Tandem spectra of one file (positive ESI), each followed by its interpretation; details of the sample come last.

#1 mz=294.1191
186.8311 5
152.0569 100 <C5H6N5O+ (loss of C7H10O3)>
147.0755 7
143.0705 19 <C7H11O3+ (loss of C5H5N5O)>
132.0195 6
130.0502 7 <C5H8NO3+ (loss of C7H8N4O)>
125.0603 14 <C7H9O2+ (loss of C5H7N5O2)>
120.0812 18 <C8H10N+ (loss of C4H6N4O4)>
97.0654 15 <C6H9O+ (loss of C6H7N5O3)>
83.0499 7 <C5H7O+>
72.0816 6 <C4H10N+>
55.0552 6 <C4H7+>
Call: C12H16N5O4+; most likely C12H15N5O4 as [M+H]+. No structure assigned. (p = 0.93). Observed at 3.7 min.
Chance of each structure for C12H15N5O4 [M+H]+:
- O=C(O)CCCCCC(=O)Nc1nc2[nH]cnc2c(=O)[nH]1 (in silico): 0.14
- CC(=O)C1CC(n2cnc3c(=O)[nH]c(N)nc32)OC1CO: 0.03
- other: 0.83

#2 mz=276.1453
208.8844 4
144.0657 24 <C6H10NO3+ (loss of C6H12O3)>
138.0550 100 <C7H8NO2+ (loss of C5H14O4)>
126.0550 30 <C6H8NO2+ (loss of C6H14O4)>
98.0607 8 <C5H8NO+ (loss of C7H14O5)>
92.0312 5
84.0453 11 <C4H6NO+ (loss of C8H16O5)>
Call: Composition C12H22NO6+; not identified further. (p = 1.00). Observed at 3.8 min.
Chance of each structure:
- CC(=O)NC1C(OC2CCC2)OC(CO)C(O)C1O as [M+H]+: 0.17
- CC(C)CC(NC(C=O)C(O)C(O)C(O)CO)C(=O)O as [M+H-H2O]+: 0.09
- other: 0.74

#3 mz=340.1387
337.6665 4
322.1293 8 <C16H20NO6+ (loss of H2O)>
280.1170 6
252.1345 12
208.0829 100 <C7H14NO6+ (loss of C9H8O)>
190.0719 20 <C7H12NO5+ (loss of C9H10O2)>
179.0703 16 <C10H11O3+ (loss of C6H11NO4)>
148.0750 7
148.0619 13
147.0449 9 <C9H7O2+ (loss of C7H15NO5)>
137.0596 19 <C8H9O2+>
119.0490 5 <C8H7O+>
107.0497 5 <C7H7O+>
97.0289 4 <C5H5O2+>
Call: Formula only (level 4): C16H21NO7, [M+H]+. Observed at 4.5 min.

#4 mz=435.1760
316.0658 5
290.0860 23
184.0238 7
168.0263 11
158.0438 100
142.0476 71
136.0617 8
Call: Not annotated. Observed at 5.2 min.

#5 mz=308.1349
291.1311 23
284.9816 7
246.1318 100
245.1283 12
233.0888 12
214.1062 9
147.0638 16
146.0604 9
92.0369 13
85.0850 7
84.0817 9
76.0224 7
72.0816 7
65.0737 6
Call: No confident match or formula. Observed at 5.3 min.

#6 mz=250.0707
218.0814 22
200.0708 13
190.0865 5
173.0601 5 <C11H9O2+ (loss of CH3NO3)>
136.0759 25 <C8H10NO+ (loss of C4H2O4)>
119.0494 11 <C8H7O+ (loss of C4H5NO4)>
115.0394 100 <C5H7O3+ (loss of C7H5NO2)>
100.0398 7 <C4H6NO2+ (loss of C8H6O3)>
87.0447 16 <C4H7O2+ (loss of C8H5NO3)>
55.0186 7 <C3H3O+ (loss of C9H9NO4)>
Call: Best formula C12H11NO5 as [M+H]+; not identified further. Observed at 5.4 min.

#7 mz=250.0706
218.0814 22
200.0707 13
190.0864 5
173.0596 4 <C11H9O2+ (loss of CH3NO3)>
136.0758 25 <C8H10NO+ (loss of C4H2O4)>
121.0650 4 <C8H9O+ (loss of C4H3NO4)>
120.0446 6 <C7H6NO+ (loss of C5H6O4)>
119.0495 14 <C8H7O+ (loss of C4H5NO4)>
115.0393 100 <C5H7O3+ (loss of C7H5NO2)>
100.0397 8 <C4H6NO2+ (loss of C8H6O3)>
87.0446 17 <C4H7O2+ (loss of C8H5NO3)>
55.0187 7 <C3H3O+ (loss of C9H9NO4)>
Call: Formula only (level 4): C12H11NO5, [M+H]+. Observed at 5.4 min.

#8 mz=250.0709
218.0814 20
200.0708 12
190.0864 5
136.0758 27 <C8H10NO+ (loss of C4H2O4)>
121.0650 7 <C8H9O+ (loss of C4H3NO4)>
120.0446 10 <C7H6NO+ (loss of C5H6O4)>
119.0495 13 <C8H7O+ (loss of C4H5NO4)>
115.0394 100 <C5H7O3+ (loss of C7H5NO2)>
100.0398 7 <C4H6NO2+ (loss of C8H6O3)>
87.0446 17 <C4H7O2+ (loss of C8H5NO3)>
55.0186 6 <C3H3O+ (loss of C9H9NO4)>
Call: C12H12NO5+ fits the precursor and fragments; [M+H]+ of C12H11NO5. Structure not assigned. Observed at 5.4 min.

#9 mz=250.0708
218.0814 19
200.0708 12
190.0865 5
136.0759 27 <C8H10NO+ (loss of C4H2O4)>
121.0651 20 <C8H9O+ (loss of C4H3NO4)>
120.0447 27 <C7H6NO+ (loss of C5H6O4)>
119.0494 14 <C8H7O+ (loss of C4H5NO4)>
115.0393 100 <C5H7O3+ (loss of C7H5NO2)>
100.0397 6 <C4H6NO2+ (loss of C8H6O3)>
87.0447 15 <C4H7O2+ (loss of C8H5NO3)>
55.0187 8 <C3H3O+ (loss of C9H9NO4)>
Call: Formula only (level 4): C12H11NO5, [M+H]+. Observed at 5.4 min.

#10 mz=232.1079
124.0395 43 <C6H6NO2+ (loss of C6H8N2)>
109.0288 64 <C6H5O2+ (loss of C6H9N3)>
106.0292 100 <C6H4NO+ (loss of C6H10N2O)>
81.0341 57 <C5H5O+ (loss of C7H9N3O)>
78.0348 8 <C5H4N+ (loss of C7H10N2O2)>
72.0816 4 <C4H10N+ (loss of C8H4N2O2)>
53.0395 5 <C4H5+ (loss of C8H9N3O2)>
Call: Composition C12H14N3O2+; not identified further. (p = 0.98). Observed at 7.2 min.

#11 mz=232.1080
124.0395 47 <C6H6NO2+ (loss of C6H8N2)>
117.0347 4 <C8H5O+ (loss of C4H9N3O)>
109.0288 70 <C6H5O2+ (loss of C6H9N3)>
106.0291 100 <C6H4NO+ (loss of C6H10N2O)>
92.0306 4
81.0341 53 <C5H5O+ (loss of C7H9N3O)>
78.0345 11 <C5H4N+ (loss of C7H10N2O2)>
Call: Composition C12H14N3O2+; not identified further. (p = 0.98). Observed at 7.2 min.

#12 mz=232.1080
124.0395 42 <C6H6NO2+ (loss of C6H8N2)>
109.0288 54 <C6H5O2+ (loss of C6H9N3)>
106.0292 100 <C6H4NO+ (loss of C6H10N2O)>
81.0340 57 <C5H5O+ (loss of C7H9N3O)>
78.0344 7 <C5H4N+ (loss of C7H10N2O2)>
Call: Composition C12H14N3O2+; not identified further. (p = 0.98). Observed at 7.2 min.

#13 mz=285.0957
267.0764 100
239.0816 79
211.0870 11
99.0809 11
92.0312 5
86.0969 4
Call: Unassigned. Observed at 8.8 min.

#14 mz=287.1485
287.1451 6
243.1496 5
187.0867 35
146.0604 11
137.0961 22 <C9H13O+ (loss of C5H10O5)>
136.0755 9
121.0651 12 <C8H9O+ (loss of C6H14O5)>
119.0853 4 <C9H11+ (loss of C5H12O6)>
115.0388 6 <C5H7O3+ (loss of C9H16O3)>
109.1015 100 <C8H13+ (loss of C6H10O6)>
97.0288 11 <C5H5O2+ (loss of C9H18O4)>
95.0861 30 <C7H11+ (loss of C7H12O6)>
93.0703 12 <C7H9+ (loss of C7H14O6)>
92.0359 6
81.0704 9 <C6H9+>
81.0340 5 <C5H5O+>
69.0342 6 <C4H5O+>
67.0549 46 <C5H7+>
55.0187 18 <C3H3O+>
Call: Composition C14H23O6+; not identified further. (p = 0.99). Observed at 9.0 min.

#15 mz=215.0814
215.0818 100 <C12H11N2O2+ (precursor)>
187.0873 24 <C11H11N2O+ (loss of CO)>
183.0557 20 <C11H7N2O+ (loss of CH4O)>
183.0218 8
176.9386 26
158.9282 20
155.0605 96 <C10H7N2+ (loss of C2H4O2)>
89.8877 7
84.9602 41
72.0817 6
66.9745 5
50.9380 5
Call: Composition C12H11N2O2+; not identified further. This ion alone may not settle the call. (p = 0.97). Observed at 9.8 min.

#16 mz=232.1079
232.1085 19 <C12H14N3O2+ (precursor)>
218.0929 13 <C11H12N3O2+ (loss of CH2)>
200.0819 6 <C11H10N3O+ (loss of CH4O)>
190.0976 18 <C10H12N3O+ (loss of C2H2O)>
172.0871 100 <C10H10N3+ (loss of C2H4O2)>
Call: C12H14N3O2+; most likely C12H13N3O2 as [M+H]+. No structure assigned. (p = 0.93). Observed at 9.8 min.

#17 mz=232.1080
232.1084 19 <C12H14N3O2+ (precursor)>
218.0929 12 <C11H12N3O2+ (loss of CH2)>
200.0821 6 <C11H10N3O+ (loss of CH4O)>
190.0974 18 <C10H12N3O+ (loss of C2H2O)>
172.0871 100 <C10H10N3+ (loss of C2H4O2)>
Call: C12H14N3O2+; most likely C12H13N3O2 as [M+H]+. No structure assigned. (p = 0.93). Observed at 9.8 min.

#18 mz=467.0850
228.0921 5
184.0746 5
166.0497 19 <C8H8NO3+>
126.0445 9
125.0431 28
124.0395 82 <C6H6NO2+>
120.0448 38 <C7H6NO+>
119.0689 5
118.0657 17 <C8H8N+>
110.0322 4
109.0289 14 <C6H5O2+>
108.0349 6
107.0324 26
106.0292 100 <C6H4NO+>
97.0290 5 <C5H5O2+>
92.0371 4
81.0340 11 <C5H5O+>
78.0345 6 <C5H4N+>
69.0342 6 <C4H5O+>
Call: C19H20N2O10P+; most likely C19H19N2O10P as [M+H]+. No structure assigned. (p = 0.97). Observed at 10.5 min.

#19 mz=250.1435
182.0496 9
180.1035 9
127.0393 8 <C6H7O3+ (loss of C8H13N)>
125.9673 6
124.0396 100 <C6H6NO2+ (loss of C8H14O)>
120.0811 41 <C8H10N+ (loss of C6H10O3)>
120.0447 12 <C7H6NO+ (loss of C7H14O2)>
109.0291 25 <C6H5O2+ (loss of C8H15NO)>
106.0292 53 <C6H4NO+ (loss of C8H16O2)>
97.0289 15 <C5H5O2+ (loss of C9H15NO)>
53.0394 10 <C4H5+ (loss of C10H15NO3)>
Call: Composition C14H20NO3+; not identified further. (p = 0.99). Observed at 10.6 min.

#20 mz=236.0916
124.0396 100 <C6H6NO2+ (loss of C6H8O2)>
113.0601 4 <C6H9O2+ (loss of C6H5NO2)>
106.0293 26 <C6H4NO+ (loss of C6H10O3)>
85.0656 6 <C5H9O+ (loss of C7H5NO3)>
83.0498 29 <C5H7O+ (loss of C7H7NO3)>
67.0549 8 <C5H7+ (loss of C7H7NO4)>
55.0550 7 <C4H7+ (loss of C8H7NO4)>
Call: Composition C12H14NO4+; not identified further. (p = 0.99). Observed at 11.0 min.

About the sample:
Organism or sample type: Caenorhabditis elegans
Acquired on: Q Exactive HF
Preparation in this study: Methanol extraction of lyophilized worm pellets or spent medium; Vanquish UHPLC, Hypersil GOLD C18, water-acetonitrile with 0.1% formic acid; Q Exactive HF, positive mode, MS2 acquisition.
Sample metadata: method: MS2 acquisition: prm; material: worm body (endo-metabolome); genotype: wild type (N2)
Data set: Modular metabolite assembly in C. elegans depends on carboxylesterases and formation of lysosome-related organelles
